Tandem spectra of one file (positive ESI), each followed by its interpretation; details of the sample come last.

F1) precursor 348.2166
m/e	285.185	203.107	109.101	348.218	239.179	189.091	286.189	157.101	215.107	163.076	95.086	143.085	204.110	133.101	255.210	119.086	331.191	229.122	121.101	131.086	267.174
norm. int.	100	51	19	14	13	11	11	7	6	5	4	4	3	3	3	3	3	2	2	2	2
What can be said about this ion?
C20H30NO4+; most likely C20H26O4 as [M+NH4]+. No structure assigned. Confidence 0.99. Retention time: 312 s.
Possible structures for C20H26O4 [M+NH4]+ (probability): CC(C(=O)O)c1ccc2c(c1)CCC1C(C)(C(=O)O)CCCC21C (0.36); none of these (0.64)

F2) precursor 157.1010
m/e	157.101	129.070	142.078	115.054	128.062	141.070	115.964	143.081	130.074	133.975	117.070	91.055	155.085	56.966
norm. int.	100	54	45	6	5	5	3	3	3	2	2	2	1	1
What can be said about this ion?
Composition C12H13+; not identified further. Confidence 1.00. Retention time: 311 s.

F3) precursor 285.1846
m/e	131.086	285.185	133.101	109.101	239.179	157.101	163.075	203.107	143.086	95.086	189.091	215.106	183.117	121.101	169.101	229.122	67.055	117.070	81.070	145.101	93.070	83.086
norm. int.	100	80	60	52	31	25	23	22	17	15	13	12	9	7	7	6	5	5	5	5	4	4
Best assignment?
Composition C19H25O2+; not identified further. Confidence 1.00. Retention time: 312 s.

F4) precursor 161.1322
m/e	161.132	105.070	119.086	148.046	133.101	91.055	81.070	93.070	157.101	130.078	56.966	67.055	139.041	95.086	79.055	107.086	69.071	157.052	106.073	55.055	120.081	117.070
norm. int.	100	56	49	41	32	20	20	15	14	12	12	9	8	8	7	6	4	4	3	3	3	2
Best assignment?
Composition C12H17+; not identified further. Confidence 0.96. Retention time: 311 s.

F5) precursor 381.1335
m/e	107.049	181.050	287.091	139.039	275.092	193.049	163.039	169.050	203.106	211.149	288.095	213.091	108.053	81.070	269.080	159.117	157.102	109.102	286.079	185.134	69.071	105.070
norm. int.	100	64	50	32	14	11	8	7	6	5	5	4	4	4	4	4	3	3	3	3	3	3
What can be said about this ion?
Main product ions: 181.050 C9H9O4+, 107.049 C7H7O+. C22H21O6+; most likely C22H20O6 as [M+H]+. No structure assigned. Likely class: Diarylheptanoids. Confidence 0.97. Retention time: 312 s.
Possible structures for C22H20O6 [M+H]+ (probability): O=C(CCc1ccc(O)cc1)c1c(O)cc(O)c(Cc2ccccc2O)c1O (in silico) (0.17); CC(=O)c1c(O)c(Cc2ccccc2O)c(O)c(Cc2ccccc2O)c1O (0.04); none of these (0.79)

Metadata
Organism or sample type: Rattus norvegicus
Acquired on: Q Exactive
Preparation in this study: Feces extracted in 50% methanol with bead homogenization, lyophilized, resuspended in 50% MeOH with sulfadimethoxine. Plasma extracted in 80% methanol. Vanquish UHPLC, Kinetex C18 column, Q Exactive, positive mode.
Strain: Sprague Dawley
Time: time point 2
Material: feces
Extract: methanol-water methanol-water (1:1)
Treatment: control diet
Method: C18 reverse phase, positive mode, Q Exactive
Latitude and longitude as deposited: 42.06 N, 87.67 W
Study: ONR Primary - Stool and Plasma
Keywords: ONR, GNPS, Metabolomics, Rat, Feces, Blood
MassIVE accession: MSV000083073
